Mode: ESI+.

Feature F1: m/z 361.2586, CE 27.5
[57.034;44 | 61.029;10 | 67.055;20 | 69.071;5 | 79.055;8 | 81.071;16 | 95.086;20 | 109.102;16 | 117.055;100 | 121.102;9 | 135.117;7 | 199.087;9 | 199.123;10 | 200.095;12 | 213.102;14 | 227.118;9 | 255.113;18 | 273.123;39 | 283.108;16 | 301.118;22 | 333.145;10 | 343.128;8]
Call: Ion C19H37O6+, likely [M+H]+ of C19H36O6; structure open.
Peak formulas, by exact mass: m/z 57.034 C3H5O+ | m/z 61.029 C2H5O2+ | m/z 67.055 C5H7+ | m/z 69.071 C5H9+ | m/z 79.055 C6H7+ | m/z 81.071 C6H9+ | m/z 95.086 C7H11+ | m/z 109.102 C8H13+ | m/z 117.055 C5H9O3+ | m/z 121.102 C9H13+ | m/z 135.117 C10H15+

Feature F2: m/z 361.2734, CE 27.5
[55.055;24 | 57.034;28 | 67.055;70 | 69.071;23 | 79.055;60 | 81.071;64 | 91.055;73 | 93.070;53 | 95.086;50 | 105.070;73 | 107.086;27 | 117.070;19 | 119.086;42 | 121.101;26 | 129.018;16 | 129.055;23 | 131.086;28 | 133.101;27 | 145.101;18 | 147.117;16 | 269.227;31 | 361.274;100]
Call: Ion formula C23H37O3+; adduct and structure open.
Peak formulas, by exact mass: m/z 55.055 C4H7+ | m/z 57.034 C3H5O+ | m/z 67.055 C5H7+ | m/z 69.071 C5H9+ | m/z 79.055 C6H7+ | m/z 81.071 C6H9+ | m/z 91.055 C7H7+ | m/z 93.070 C7H9+ | m/z 95.086 C7H11+ | m/z 105.070 C8H9+ | m/z 107.086 C8H11+ | m/z 117.070 C9H9+ | m/z 119.086 C9H11+ | m/z 121.101 C9H13+ | m/z 129.055 C6H9O3+ | m/z 131.086 C10H11+ | m/z 133.101 C10H13+ | m/z 145.101 C11H13+ | m/z 147.117 C11H15+ | m/z 269.227 C20H29+ (loss of C3H8O3) | m/z 361.274 precursor

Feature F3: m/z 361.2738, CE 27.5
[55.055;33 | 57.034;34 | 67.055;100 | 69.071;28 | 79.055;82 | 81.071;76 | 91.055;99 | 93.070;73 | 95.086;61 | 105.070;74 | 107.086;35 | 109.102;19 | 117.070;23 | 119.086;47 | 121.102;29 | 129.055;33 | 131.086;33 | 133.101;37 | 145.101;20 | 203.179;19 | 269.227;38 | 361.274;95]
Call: Ion formula C23H37O3+; adduct and structure open.
Peak formulas, by exact mass: m/z 55.055 C4H7+ | m/z 57.034 C3H5O+ | m/z 67.055 C5H7+ | m/z 69.071 C5H9+ | m/z 79.055 C6H7+ | m/z 81.071 C6H9+ | m/z 91.055 C7H7+ | m/z 93.070 C7H9+ | m/z 95.086 C7H11+ | m/z 105.070 C8H9+ | m/z 107.086 C8H11+ | m/z 109.102 C8H13+ | m/z 117.070 C9H9+ | m/z 119.086 C9H11+ | m/z 121.102 C9H13+ | m/z 129.055 C6H9O3+ | m/z 131.086 C10H11+ | m/z 133.101 C10H13+ | m/z 145.101 C11H13+ | m/z 203.179 C15H23+ (loss of C8H14O3) | m/z 269.227 C20H29+ (loss of C3H8O3) | m/z 361.274 precursor

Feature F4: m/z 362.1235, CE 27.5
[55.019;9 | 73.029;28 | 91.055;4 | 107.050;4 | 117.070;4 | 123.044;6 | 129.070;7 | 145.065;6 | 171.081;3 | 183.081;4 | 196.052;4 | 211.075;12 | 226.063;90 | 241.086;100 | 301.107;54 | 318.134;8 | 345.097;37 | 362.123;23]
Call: Ion formula C18H20NO7+; adduct and structure open.
Peak formulas, by exact mass: m/z 55.019 C3H3O+ | m/z 73.029 C3H5O2+ | m/z 107.050 C7H7O+ | m/z 117.070 C9H9+ | m/z 123.044 C7H7O2+ | m/z 129.070 C10H9+ | m/z 145.065 C10H9O+ | m/z 183.081 C13H11O+ (loss of C5H9NO6) | m/z 211.075 C14H11O2+ (loss of C4H9NO5) | m/z 226.063 C14H10O3+• | m/z 241.086 C15H13O3+ (loss of C3H7NO4) | m/z 301.107 C17H17O5+ (loss of CH3NO2) | m/z 318.134 C17H20NO5+ (loss of CO2) | m/z 345.097 C18H17O7+ (loss of NH3) | m/z 362.123 precursor

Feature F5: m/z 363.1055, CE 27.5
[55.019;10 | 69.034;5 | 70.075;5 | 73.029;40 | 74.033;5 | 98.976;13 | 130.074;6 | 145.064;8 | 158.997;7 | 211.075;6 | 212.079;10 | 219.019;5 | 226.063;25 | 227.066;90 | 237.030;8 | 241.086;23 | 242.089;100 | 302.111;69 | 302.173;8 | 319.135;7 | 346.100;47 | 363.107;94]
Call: Not annotated.

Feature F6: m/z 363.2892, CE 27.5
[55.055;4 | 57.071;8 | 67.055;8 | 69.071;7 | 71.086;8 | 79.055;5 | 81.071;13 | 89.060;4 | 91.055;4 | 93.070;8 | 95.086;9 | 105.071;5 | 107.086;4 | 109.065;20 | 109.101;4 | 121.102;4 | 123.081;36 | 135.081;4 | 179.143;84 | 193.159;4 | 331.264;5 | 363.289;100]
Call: Ion formula C23H39O3+; adduct and structure open.
Peak formulas, by exact mass: m/z 55.055 C4H7+ | m/z 57.071 C4H9+ | m/z 67.055 C5H7+ | m/z 69.071 C5H9+ | m/z 71.086 C5H11+ | m/z 79.055 C6H7+ | m/z 81.071 C6H9+ | m/z 91.055 C7H7+ | m/z 93.070 C7H9+ | m/z 95.086 C7H11+ | m/z 105.071 C8H9+ | m/z 107.086 C8H11+ | m/z 109.065 C7H9O+ | m/z 109.101 C8H13+ | m/z 121.102 C9H13+ | m/z 123.081 C8H11O+ | m/z 135.081 C9H11O+ | m/z 179.143 C12H19O+ (loss of C11H20O2) | m/z 193.159 C13H21O+ (loss of C10H18O2) | m/z 331.264 C22H35O2+ (loss of CH4O) | m/z 363.289 precursor

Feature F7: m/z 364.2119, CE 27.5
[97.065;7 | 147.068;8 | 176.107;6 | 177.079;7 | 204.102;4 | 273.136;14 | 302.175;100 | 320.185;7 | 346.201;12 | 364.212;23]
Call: Ion C20H30NO5+, likely [M+H]+ of C20H29NO5; structure open.
Peak formulas, by exact mass: m/z 97.065 C6H9O+ | m/z 176.107 C11H14NO+ (loss of C9H16O4) | m/z 273.136 C16H19NO3+• | m/z 302.175 C18H24NO3+ (loss of C2H6O2) | m/z 320.185 C18H26NO4+ (loss of C2H4O) | m/z 346.201 C20H28NO4+ (loss of H2O) | m/z 364.212 precursor

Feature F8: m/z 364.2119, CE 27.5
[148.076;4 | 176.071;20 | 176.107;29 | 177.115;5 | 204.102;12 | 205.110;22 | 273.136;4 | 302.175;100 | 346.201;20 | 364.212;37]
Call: Ion formula probably C20H30NO5+.
Peak formulas, by exact mass: m/z 176.071 C10H10NO2+ (loss of C10H20O3) | m/z 176.107 C11H14NO+ (loss of C9H16O4) | m/z 204.102 C12H14NO2+ (loss of C8H16O3) | m/z 205.110 C12H15NO2+• | m/z 302.175 C18H24NO3+ (loss of C2H6O2) | m/z 346.201 C20H28NO4+ (loss of H2O) | m/z 364.212 precursor

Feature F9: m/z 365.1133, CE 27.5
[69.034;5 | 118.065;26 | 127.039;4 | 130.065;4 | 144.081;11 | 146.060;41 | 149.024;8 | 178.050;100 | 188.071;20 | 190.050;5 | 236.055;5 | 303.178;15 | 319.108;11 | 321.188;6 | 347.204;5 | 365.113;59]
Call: Ion C20H17N2O5+, likely [M+H]+ of C20H16N2O5; structure open.
Peak formulas, by exact mass: m/z 69.034 C4H5O+ | m/z 118.065 C8H8N+ | m/z 144.081 C10H10N+ | m/z 146.060 C9H8NO+ | m/z 149.024 C8H5O3+ | m/z 178.050 C9H8NO3+ (loss of C11H9NO2) | m/z 188.071 C11H10NO2+ (loss of C9H7NO3) | m/z 190.050 C10H8NO3+ (loss of C10H9NO2) | m/z 236.055 C11H10NO5+ (loss of C9H7N) | m/z 319.108 C19H15N2O3+ (loss of CH2O2) | m/z 365.113 precursor

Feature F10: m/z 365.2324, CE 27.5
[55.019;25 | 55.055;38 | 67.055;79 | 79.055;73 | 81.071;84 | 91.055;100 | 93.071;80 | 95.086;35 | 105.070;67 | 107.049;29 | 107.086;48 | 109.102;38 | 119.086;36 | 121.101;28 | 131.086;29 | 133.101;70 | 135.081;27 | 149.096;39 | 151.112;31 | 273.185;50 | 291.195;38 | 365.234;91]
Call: Level 3: related to the [M+H]+ ion of a known compound, CC(=O)OC1C(=O)C(C)=C(CCC(C)CC(=O)O)C2(C)CCCC(C)(C)C12, with -CH2 (-14.0157 Da). 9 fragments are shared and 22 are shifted. Ion C21H33O5+, neutral C21H32O5. The scaffold is a hypothesis.
Peak formulas, by exact mass: m/z 55.019 C3H3O+ | m/z 55.055 C4H7+ | m/z 67.055 C5H7+ | m/z 79.055 C6H7+ | m/z 81.071 C6H9+ | m/z 91.055 C7H7+ | m/z 93.071 C7H9+ | m/z 95.086 C7H11+ | m/z 105.070 C8H9+ | m/z 107.049 C7H7O+ | m/z 107.086 C8H11+ | m/z 109.102 C8H13+ | m/z 119.086 C9H11+ | m/z 121.101 C9H13+ | m/z 131.086 C10H11+ | m/z 133.101 C10H13+ | m/z 135.081 C9H11O+ | m/z 149.096 C10H13O+ | m/z 365.234 precursor

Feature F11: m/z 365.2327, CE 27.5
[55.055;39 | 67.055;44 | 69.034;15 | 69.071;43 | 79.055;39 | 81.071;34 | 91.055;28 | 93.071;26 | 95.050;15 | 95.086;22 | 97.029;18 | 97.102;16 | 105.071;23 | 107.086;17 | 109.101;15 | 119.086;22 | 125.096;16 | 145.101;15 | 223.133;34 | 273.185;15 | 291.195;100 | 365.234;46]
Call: Ion formula C21H33O5+; adduct and structure open.
Peak formulas, by exact mass: m/z 55.055 C4H7+ | m/z 67.055 C5H7+ | m/z 69.034 C4H5O+ | m/z 69.071 C5H9+ | m/z 79.055 C6H7+ | m/z 81.071 C6H9+ | m/z 91.055 C7H7+ | m/z 93.071 C7H9+ | m/z 95.050 C6H7O+ | m/z 95.086 C7H11+ | m/z 97.029 C5H5O2+ | m/z 97.102 C7H13+ | m/z 105.071 C8H9+ | m/z 107.086 C8H11+ | m/z 109.101 C8H13+ | m/z 119.086 C9H11+ | m/z 125.096 C8H13O+ | m/z 145.101 C11H13+ | m/z 223.133 C13H19O3+ (loss of C8H14O2) | m/z 273.185 C18H25O2+ (loss of C3H8O3) | m/z 291.195 C18H27O3+ (loss of C3H6O2) | m/z 365.234 precursor

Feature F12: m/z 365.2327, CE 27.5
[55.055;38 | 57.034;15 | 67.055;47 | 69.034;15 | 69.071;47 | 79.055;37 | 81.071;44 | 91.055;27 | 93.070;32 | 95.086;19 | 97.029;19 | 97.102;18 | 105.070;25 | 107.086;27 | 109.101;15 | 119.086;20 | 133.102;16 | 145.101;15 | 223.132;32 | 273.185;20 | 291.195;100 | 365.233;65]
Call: Ion formula C21H33O5+; adduct and structure open.
Peak formulas, by exact mass: m/z 55.055 C4H7+ | m/z 57.034 C3H5O+ | m/z 67.055 C5H7+ | m/z 69.034 C4H5O+ | m/z 69.071 C5H9+ | m/z 79.055 C6H7+ | m/z 81.071 C6H9+ | m/z 91.055 C7H7+ | m/z 93.070 C7H9+ | m/z 95.086 C7H11+ | m/z 97.029 C5H5O2+ | m/z 97.102 C7H13+ | m/z 105.070 C8H9+ | m/z 107.086 C8H11+ | m/z 109.101 C8H13+ | m/z 119.086 C9H11+ | m/z 133.102 C10H13+ | m/z 145.101 C11H13+ | m/z 223.132 C13H19O3+ (loss of C8H14O2) | m/z 273.185 C18H25O2+ (loss of C3H8O3) | m/z 291.195 C18H27O3+ (loss of C3H6O2) | m/z 365.233 precursor

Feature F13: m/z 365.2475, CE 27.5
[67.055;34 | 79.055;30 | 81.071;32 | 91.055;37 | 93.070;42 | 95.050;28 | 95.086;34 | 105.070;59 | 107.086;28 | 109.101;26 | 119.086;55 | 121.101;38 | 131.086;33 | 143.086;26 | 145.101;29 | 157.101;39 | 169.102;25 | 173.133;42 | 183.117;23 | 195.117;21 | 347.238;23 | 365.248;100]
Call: Ion formula C25H33O2+; adduct and structure open.
Peak formulas, by exact mass: m/z 67.055 C5H7+ | m/z 79.055 C6H7+ | m/z 81.071 C6H9+ | m/z 91.055 C7H7+ | m/z 93.070 C7H9+ | m/z 95.050 C6H7O+ | m/z 95.086 C7H11+ | m/z 105.070 C8H9+ | m/z 107.086 C8H11+ | m/z 109.101 C8H13+ | m/z 119.086 C9H11+ | m/z 121.101 C9H13+ | m/z 131.086 C10H11+ | m/z 143.086 C11H11+ | m/z 145.101 C11H13+ | m/z 157.101 C12H13+ | m/z 169.102 C13H13+ (loss of C12H20O2) | m/z 173.133 C13H17+ (loss of C12H16O2) | m/z 183.117 C14H15+ (loss of C11H18O2) | m/z 195.117 C15H15+ (loss of C10H18O2) | m/z 347.238 C25H31O+ (loss of H2O) | m/z 365.248 precursor

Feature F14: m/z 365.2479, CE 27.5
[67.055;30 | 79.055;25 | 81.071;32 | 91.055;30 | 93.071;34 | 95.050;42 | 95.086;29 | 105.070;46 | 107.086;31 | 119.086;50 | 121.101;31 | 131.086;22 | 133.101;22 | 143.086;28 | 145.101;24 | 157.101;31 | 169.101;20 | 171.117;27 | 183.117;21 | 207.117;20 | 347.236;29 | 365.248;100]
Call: Ion formula C25H33O2+; adduct and structure open.
Peak formulas, by exact mass: m/z 67.055 C5H7+ | m/z 79.055 C6H7+ | m/z 81.071 C6H9+ | m/z 91.055 C7H7+ | m/z 93.071 C7H9+ | m/z 95.050 C6H7O+ | m/z 95.086 C7H11+ | m/z 105.070 C8H9+ | m/z 107.086 C8H11+ | m/z 119.086 C9H11+ | m/z 121.101 C9H13+ | m/z 131.086 C10H11+ | m/z 133.101 C10H13+ | m/z 143.086 C11H11+ | m/z 145.101 C11H13+ | m/z 157.101 C12H13+ | m/z 169.101 C13H13+ (loss of C12H20O2) | m/z 171.117 C13H15+ (loss of C12H18O2) | m/z 183.117 C14H15+ (loss of C11H18O2) | m/z 207.117 C16H15+ (loss of C9H18O2) | m/z 365.248 precursor

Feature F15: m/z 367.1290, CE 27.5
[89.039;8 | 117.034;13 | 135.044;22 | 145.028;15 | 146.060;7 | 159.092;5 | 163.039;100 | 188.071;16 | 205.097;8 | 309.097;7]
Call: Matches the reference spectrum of N-Caffeoyltryptophan. Formula C20H18N2O5, ion [M+H]+, structure O=C(C=Cc1ccc(O)c(O)c1)NC(Cc1c[nH]c2ccccc12)C(=O)O.
Peak formulas, by exact mass: m/z 89.039 C7H5+ | m/z 117.034 C8H5O+ | m/z 135.044 C8H7O2+ (piece *C=Cc1ccc(O)c(O)c1) | m/z 145.028 C9H5O2+ | m/z 146.060 C9H8NO+ | m/z 159.092 C10H11N2+ tryptophan immonium | m/z 163.039 C9H7O3+ caffeoyl acylium | m/z 188.071 C11H10NO2+ (piece *C(Cc1c[nH]c2ccccc12)C(=O)O) | m/z 205.097 C11H13N2O2+ (piece *NC(Cc1c[nH]c2ccccc12)C(=O)O)

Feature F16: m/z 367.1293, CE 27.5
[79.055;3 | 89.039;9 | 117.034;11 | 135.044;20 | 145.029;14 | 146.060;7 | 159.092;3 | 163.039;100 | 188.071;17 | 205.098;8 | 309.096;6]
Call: Neutral formula C20H18N2O5 ([M+H]+); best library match N-Caffeoyltryptophan, SMILES c1(O)cc(C=CC(=O)NC(Cc2c[nH]c3ccccc23)C(=O)O)ccc1O.
Peak formulas, by exact mass: m/z 79.055 C6H7+ | m/z 89.039 C7H5+ | m/z 117.034 C8H5O+ | m/z 135.044 C8H7O2+ (piece *C=Cc1ccc(O)c(O)c1) | m/z 145.029 C9H5O2+ | m/z 146.060 C9H8NO+ | m/z 159.092 C10H11N2+ tryptophan immonium | m/z 163.039 C9H7O3+ caffeoyl acylium | m/z 188.071 C11H10NO2+ (piece *C(Cc1c[nH]c2ccccc12)C(=O)O) | m/z 205.098 C11H13N2O2+ (piece *NC(Cc1c[nH]c2ccccc12)C(=O)O)

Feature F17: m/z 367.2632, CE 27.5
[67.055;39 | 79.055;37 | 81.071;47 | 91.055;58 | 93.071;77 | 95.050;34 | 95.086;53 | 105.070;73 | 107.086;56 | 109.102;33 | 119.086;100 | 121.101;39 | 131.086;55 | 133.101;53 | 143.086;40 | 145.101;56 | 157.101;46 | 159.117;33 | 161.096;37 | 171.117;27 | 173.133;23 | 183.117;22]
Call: Ion formula C25H35O2+; adduct and structure open.
Chance of each structure: CC(C=O)=CC=CC=C(C)C=CC=C(C)C=CC1C(C)=CC(O)CC1(C)C as [M+H]+ 19% | CC(C=O)=CC=CC=C(C)C=CC=C(C)C=CC1(O)C(C)(C)CCCC1(C)O as [M+H-H2O]+ 8% | none of these 73%
Peak formulas, by exact mass: m/z 67.055 C5H7+ | m/z 79.055 C6H7+ | m/z 81.071 C6H9+ | m/z 91.055 C7H7+ | m/z 93.071 C7H9+ | m/z 95.050 C6H7O+ | m/z 95.086 C7H11+ | m/z 105.070 C8H9+ | m/z 107.086 C8H11+ | m/z 109.102 C8H13+ | m/z 119.086 C9H11+ | m/z 121.101 C9H13+ | m/z 131.086 C10H11+ | m/z 133.101 C10H13+ | m/z 143.086 C11H11+ | m/z 145.101 C11H13+ | m/z 157.101 C12H13+ | m/z 159.117 C12H15+ | m/z 161.096 C11H13O+ | m/z 171.117 C13H15+ (loss of C12H20O2) | m/z 173.133 C13H17+ (loss of C12H18O2) | m/z 183.117 C14H15+ (loss of C11H20O2)

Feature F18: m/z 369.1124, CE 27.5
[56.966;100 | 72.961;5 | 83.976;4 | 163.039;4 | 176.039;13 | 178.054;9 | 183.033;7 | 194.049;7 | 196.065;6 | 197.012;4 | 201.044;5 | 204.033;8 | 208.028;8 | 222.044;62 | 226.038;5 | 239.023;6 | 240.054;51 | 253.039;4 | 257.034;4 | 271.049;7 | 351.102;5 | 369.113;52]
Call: No annotation.

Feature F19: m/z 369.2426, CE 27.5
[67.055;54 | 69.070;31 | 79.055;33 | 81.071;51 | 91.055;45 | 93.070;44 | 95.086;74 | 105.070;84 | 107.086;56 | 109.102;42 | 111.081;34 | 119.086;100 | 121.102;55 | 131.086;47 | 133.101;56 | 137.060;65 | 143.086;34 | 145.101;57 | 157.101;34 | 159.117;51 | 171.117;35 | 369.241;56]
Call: Ion formula C24H33O3+; adduct and structure open.
Peak formulas, by exact mass: m/z 67.055 C5H7+ | m/z 69.070 C5H9+ | m/z 79.055 C6H7+ | m/z 81.071 C6H9+ | m/z 91.055 C7H7+ | m/z 93.070 C7H9+ | m/z 95.086 C7H11+ | m/z 105.070 C8H9+ | m/z 107.086 C8H11+ | m/z 109.102 C8H13+ | m/z 111.081 C7H11O+ | m/z 119.086 C9H11+ | m/z 121.102 C9H13+ | m/z 131.086 C10H11+ | m/z 133.101 C10H13+ | m/z 137.060 C8H9O2+ | m/z 143.086 C11H11+ | m/z 145.101 C11H13+ | m/z 157.101 C12H13+ | m/z 159.117 C12H15+ | m/z 171.117 C13H15+ (loss of C11H18O3) | m/z 369.241 precursor

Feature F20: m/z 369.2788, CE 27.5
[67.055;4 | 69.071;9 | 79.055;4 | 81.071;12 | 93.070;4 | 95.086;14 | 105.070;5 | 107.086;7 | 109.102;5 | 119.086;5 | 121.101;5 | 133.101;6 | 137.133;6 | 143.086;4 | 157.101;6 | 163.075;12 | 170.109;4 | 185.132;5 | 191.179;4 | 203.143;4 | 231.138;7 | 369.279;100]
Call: Ion formula C25H37O2+; adduct and structure open.
Peak formulas, by exact mass: m/z 67.055 C5H7+ | m/z 69.071 C5H9+ | m/z 79.055 C6H7+ | m/z 81.071 C6H9+ | m/z 93.070 C7H9+ | m/z 95.086 C7H11+ | m/z 105.070 C8H9+ | m/z 107.086 C8H11+ | m/z 109.102 C8H13+ | m/z 119.086 C9H11+ | m/z 121.101 C9H13+ | m/z 133.101 C10H13+ | m/z 137.133 C10H17+ | m/z 143.086 C11H11+ | m/z 157.101 C12H13+ | m/z 163.075 C10H11O2+ | m/z 170.109 C13H14+• | m/z 185.132 C14H17+ (loss of C11H20O2) | m/z 191.179 C14H23+ (loss of C11H14O2) | m/z 203.143 C14H19O+ (loss of C11H18O) | m/z 231.138 C15H19O2+ (loss of C10H18) | m/z 369.279 precursor

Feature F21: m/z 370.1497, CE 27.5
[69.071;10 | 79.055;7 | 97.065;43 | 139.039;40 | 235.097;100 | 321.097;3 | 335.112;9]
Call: Ion C17H24NO8+, likely [M+NH4]+ of C17H20O8; structure open.
Peak formulas, by exact mass: m/z 69.071 C5H9+ | m/z 79.055 C6H7+ | m/z 97.065 C6H9O+ | m/z 139.039 C7H7O3+ | m/z 235.097 C13H15O4+ (loss of C4H9NO4) | m/z 335.112 C17H19O7+ (loss of H2O + NH3)

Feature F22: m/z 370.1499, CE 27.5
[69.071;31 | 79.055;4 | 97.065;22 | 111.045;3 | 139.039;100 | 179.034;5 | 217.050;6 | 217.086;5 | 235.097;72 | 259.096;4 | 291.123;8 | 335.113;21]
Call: Ion C17H24NO8+, likely [M+NH4]+ of C17H20O8; structure open.
Peak formulas, by exact mass: m/z 69.071 C5H9+ | m/z 79.055 C6H7+ | m/z 97.065 C6H9O+ | m/z 139.039 C7H7O3+ | m/z 179.034 C9H7O4+ (loss of C8H17NO4) | m/z 217.086 C13H13O3+ (loss of C4H11NO5) | m/z 235.097 C13H15O4+ (loss of C4H9NO4) | m/z 291.123 C16H19O5+ (loss of CH5NO3) | m/z 335.113 C17H19O7+ (loss of H2O + NH3)

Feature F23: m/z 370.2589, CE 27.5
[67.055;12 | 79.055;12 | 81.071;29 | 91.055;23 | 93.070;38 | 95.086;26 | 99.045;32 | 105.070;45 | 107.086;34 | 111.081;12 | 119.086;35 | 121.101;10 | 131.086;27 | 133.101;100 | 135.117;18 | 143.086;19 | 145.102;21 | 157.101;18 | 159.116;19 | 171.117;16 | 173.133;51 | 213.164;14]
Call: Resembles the [M+NH4]+ spectrum of 7-hydroxy-1,4a-dimethyl-9-oxo-7-propan-2-yl-2,3,4,4b,5,6,10,10a-octahydrophenanthrene-1-carboxylic acid (CC(C)C1(O)C=C2C(=O)CC3C(C)(C(=O)O)CCCC3(C)C2CC1, m/z 352.2482); the precursor differs by +H2O. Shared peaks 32, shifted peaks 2. Ion formula C20H36NO5+. The scaffold is a hypothesis.
Peak formulas, by exact mass: m/z 67.055 C5H7+ | m/z 79.055 C6H7+ | m/z 81.071 C6H9+ | m/z 91.055 C7H7+ | m/z 93.070 C7H9+ | m/z 95.086 C7H11+ | m/z 105.070 C8H9+ | m/z 107.086 C8H11+ | m/z 111.081 C7H11O+ | m/z 119.086 C9H11+ | m/z 121.101 C9H13+ | m/z 131.086 C10H11+ | m/z 133.101 C10H13+ | m/z 143.086 C11H11+ | m/z 145.102 C11H13+ | m/z 157.101 C12H13+ | m/z 159.116 C12H15+ | m/z 171.117 C13H15+ (loss of C7H21NO5) | m/z 173.133 C13H17+ (loss of C7H19NO5)

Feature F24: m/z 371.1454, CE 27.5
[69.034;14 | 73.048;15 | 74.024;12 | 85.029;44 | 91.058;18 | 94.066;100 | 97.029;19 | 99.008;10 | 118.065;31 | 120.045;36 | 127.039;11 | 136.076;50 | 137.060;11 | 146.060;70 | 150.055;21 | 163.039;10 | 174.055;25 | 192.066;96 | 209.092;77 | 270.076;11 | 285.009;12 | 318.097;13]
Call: Ion C16H23N2O8+, likely [M+H]+ of C16H22N2O8; structure open.
Chance of each structure for C16H22N2O8 [M+H]+: NC(CC(=O)c1ccccc1NC1OC(CO)C(O)C(O)C1O)C(=O)O 45% | none of these 55%
Peak formulas, by exact mass: m/z 69.034 C4H5O+ | m/z 74.024 C2H4NO2+ | m/z 85.029 C4H5O2+ | m/z 94.066 C6H8N+ | m/z 97.029 C5H5O2+ | m/z 99.008 C4H3O3+ | m/z 118.065 C8H8N+ | m/z 120.045 C7H6NO+ | m/z 127.039 C6H7O3+ | m/z 136.076 C8H10NO+ | m/z 137.060 C8H9O2+ | m/z 146.060 C9H8NO+ | m/z 150.055 C8H8NO2+ | m/z 163.039 C9H7O3+ | m/z 174.055 C10H8NO2+ (loss of C6H15NO6) | m/z 192.066 C10H10NO3+ (loss of C6H13NO5) | m/z 209.092 C10H13N2O3+ (loss of C6H10O5) | m/z 270.076 C15H12NO4+ (loss of CH11NO4) | m/z 318.097 C16H16NO6+ (loss of 2 H2O + NH3)

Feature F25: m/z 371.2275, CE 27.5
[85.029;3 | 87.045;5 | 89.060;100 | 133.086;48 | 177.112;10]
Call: C16H34O9, seen as [M+H]+; assigned to Octaethylene glycol, OCCOCCOCCOCCOCCOCCOCCOCCO.
Chance of each structure for C16H34O9 [M+H]+: Octaethylene glycol, OCCOCCOCCOCCOCCOCCOCCOCCO 91% | none of these 9%
Peak formulas, by exact mass: m/z 87.045 C4H7O2+ | m/z 89.060 C4H9O2+ (piece *CCOCCO) | m/z 133.086 C6H13O3+ (piece *CCOCCOCCO) | m/z 177.112 C8H17O4+ (piece *CCOCCOCCOCCO)

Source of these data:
Species named by the depositors: Adiantum capillus-veneris
Instrument: Q Exactive
Title: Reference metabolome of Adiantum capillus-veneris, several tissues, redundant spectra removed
